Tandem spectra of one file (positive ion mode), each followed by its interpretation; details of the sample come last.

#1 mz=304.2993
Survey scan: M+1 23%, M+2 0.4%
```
58.0650 (36) C3H8N+
91.0541 (100) C7H7+
212.2365 (23) C14H30N+ (C7H8 lost)
304.2997 (77) C21H38N+ precursor
```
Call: Benzododecinium, CCCCCCCCCCCC[N+](C)(C)Cc1ccccc1 or a close isomer (C21H38N, [M]+). Confidence 0.97. Elutes at 2.9 min. CE 50.
Ranked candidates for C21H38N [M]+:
  Benzododecinium, CCCCCCCCCCCC[N+](C)(C)Cc1ccccc1: 0.97
  none of these: 0.03

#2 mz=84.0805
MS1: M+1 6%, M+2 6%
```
42.0337 (100) C2H4N+ (C3H6 lost)
64.0248 (13)
68.9955 (14)
```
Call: The ion is C5H10N+. Possibly formed in the source. Confidence 0.91. Elutes at 2.9 min. CE 50.

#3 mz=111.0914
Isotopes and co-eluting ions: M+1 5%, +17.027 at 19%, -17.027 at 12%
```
51.0003 (3)
70.0651 (21) C4H8N+ (C2H3N lost)
91.0056 (4)
111.0915 (100) C6H11N2+ precursor
```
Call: The ion is C6H11N2+. Confidence 0.98. Elutes at 2.9 min. CE 50.

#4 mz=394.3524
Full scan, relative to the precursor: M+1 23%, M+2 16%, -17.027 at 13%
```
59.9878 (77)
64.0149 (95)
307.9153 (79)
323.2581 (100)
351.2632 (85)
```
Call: Unassigned. Elutes at 2.9 min. CE 50.

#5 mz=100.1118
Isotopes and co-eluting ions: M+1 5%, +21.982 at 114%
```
55.0544 (61) C4H7+ (C2H7N lost)
70.9014 (22)
83.0853 (49) C6H11+ (NH3 lost)
100.1123 (100) C6H14N+ precursor
```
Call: The ion is C6H14N+. Confidence 1.00. Elutes at 2.9 min. CE 50.

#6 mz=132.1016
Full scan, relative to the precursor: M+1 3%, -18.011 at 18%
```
44.0495 (14) C2H6N+ (C4H8O2 lost)
86.0962 (100) C5H12N+ (CH2O2 lost)
104.0735 (10)
104.9779 (11)
```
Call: Likely formula C6H13NO2 ([M+H]+, ion C6H14NO2+). Likely class: Carboxylic acids and derivatives. Confidence 0.90. Elutes at 3.0 min. CE 50.
Ranked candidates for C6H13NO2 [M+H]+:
  Leucine, CC(C)CC(N)C(=O)O: 0.26
  none of these: 0.74

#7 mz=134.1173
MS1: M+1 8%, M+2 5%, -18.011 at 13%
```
45.9491 (7)
54.0129 (7)
72.0807 (15) C4H10N+ (C2H6O2 lost)
86.0964 (100) C5H12N+ (CH4O2 lost)
86.9213 (7)
98.0254 (7)
134.1181 (41) C6H16NO2+ precursor
```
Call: The ion is C6H16NO2+. Confidence 0.97. Elutes at 2.9 min. CE 50.

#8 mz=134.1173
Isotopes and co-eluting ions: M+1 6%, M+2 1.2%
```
86.0963 (100) C5H12N+ (CH4O2 lost)
134.1174 (50) C6H16NO2+ precursor
```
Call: The ion is C6H16NO2+. Confidence 1.00. Elutes at 2.9 min. CE 50.

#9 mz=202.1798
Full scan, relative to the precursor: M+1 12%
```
57.0699 (11) C4H9+
62.0600 (52) C2H8NO+
81.0695 (4) C6H9+
84.0806 (7) C5H10N+ tetrahydropyridinium (piperidine type)
85.0648 (15) C5H9O+
102.0913 (100) C5H12NO+
123.1167 (7) C9H15+ (C2H9NO2 lost)
202.1799 (95) C11H24NO2+ precursor
```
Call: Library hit: 4-Hydroxy-1-(2-hydroxyethyl)-2,2,6,6-tetramethylpiperidine; C11H23NO2; [M+H]+; C(O)CN1C(C)(C)CC(O)CC1(C)C. Elutes at 3.0 min. CE 50.

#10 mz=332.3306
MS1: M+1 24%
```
58.0650 (37) C3H8N+
91.0541 (100) C7H7+
240.2684 (23) C16H34N+ (C7H8 lost)
332.3307 (63) C23H42N+ precursor
```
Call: The ion is C23H42N+. Confidence 1.00. Elutes at 2.9 min. CE 50.

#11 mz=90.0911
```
44.0494 (100) C2H6N+ (C2H6O lost)
65.0485 (11)
72.0809 (33) C4H10N+ (H2O lost)
90.0912 (42) C4H12NO+ precursor
```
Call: Likely formula C4H11NO ([M+H]+, ion C4H12NO+). Likely class: Organonitrogen compounds. Confidence 0.99. Elutes at 2.9 min. CE 50.
Ranked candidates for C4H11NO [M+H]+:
  Dimethylethanolamine, CN(C)CCO: 0.38
  2-(ethylamino)ethanol, CCNCCO: 0.12
  3-(methylamino)propan-1-ol, CNCCCO: 0.04
  none of these: 0.46

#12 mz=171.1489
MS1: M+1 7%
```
46.0651 (100) C2H8N+
55.0543 (31) C4H7+
72.0445 (84) C3H6NO+ (C6H13N lost)
89.0712 (52) C3H9N2O+ (C6H10 lost)
129.8653 (21)
171.1489 (54) C9H19N2O+ precursor
```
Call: Likely formula C9H18N2O ([M+H]+, ion C9H19N2O+). Confidence 0.99. Elutes at 2.9 min. CE 50.
Ranked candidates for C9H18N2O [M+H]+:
  3-Cyclohexyl-1,1-dimethylurea, CN(C)C(=O)NC1CCCCC1: 0.19
  none of these: 0.81

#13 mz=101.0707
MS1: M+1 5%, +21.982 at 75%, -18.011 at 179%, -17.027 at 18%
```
43.0178 (5) C2H3O+ (C2H6N2 lost)
59.0603 (100) C2H7N2+ (C2H2O lost)
101.0713 (11) C4H9N2O+ precursor
```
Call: Likely formula C4H8N2O ([M+H]+, ion C4H9N2O+). Confidence 0.97. Elutes at 2.9 min. CE 50.

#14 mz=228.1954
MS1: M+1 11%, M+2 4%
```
67.0543 (62) C5H7+
77.9074 (58)
95.0857 (100) C7H11+
```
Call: The ion is C13H26NO2+. Confidence 0.98. Elutes at 3.0 min. CE 50.

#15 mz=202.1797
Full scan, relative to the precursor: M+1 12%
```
57.0699 (9) C4H9+
58.0650 (4) C3H8N+
62.0599 (46) C2H8NO+
81.0699 (6) C6H9+
84.0808 (5) C5H10N+ tetrahydropyridinium (piperidine type)
85.0649 (14) C5H9O+
102.0912 (100) C5H12NO+
123.1169 (7) C9H15+ (C2H9NO2 lost)
202.1801 (88) C11H24NO2+ precursor
```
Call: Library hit: 4-Hydroxy-1-(2-hydroxyethyl)-2,2,6,6-tetramethylpiperidine; C11H23NO2; [M+H]+; C1C(O)CC(C)(C)N(CCO)C1(C)C. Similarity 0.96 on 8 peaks. Elutes at 2.9 min. CE 50.

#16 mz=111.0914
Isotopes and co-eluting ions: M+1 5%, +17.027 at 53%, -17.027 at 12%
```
57.0559 (4)
70.0650 (21) C4H8N+ (C2H3N lost)
88.0039 (3)
104.9091 (3)
111.0915 (100) C6H11N2+ precursor
```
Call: The ion is C6H11N2+. Confidence 0.99. Elutes at 2.9 min. CE 50.

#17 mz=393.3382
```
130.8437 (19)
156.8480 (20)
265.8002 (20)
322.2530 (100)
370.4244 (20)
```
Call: Unassigned. Elutes at 2.9 min. CE 50.

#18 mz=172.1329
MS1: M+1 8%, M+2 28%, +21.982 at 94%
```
55.0545 (58) C4H7+
67.0545 (100) C5H7+
109.1011 (84) C8H13+ (CH5NO2 lost)
```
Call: The ion is C9H18NO2+. Confidence 1.00. Elutes at 2.9 min. CE 50.

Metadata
MS platform: Thermo Orbitrap Exploris 240
Run type: blank
Data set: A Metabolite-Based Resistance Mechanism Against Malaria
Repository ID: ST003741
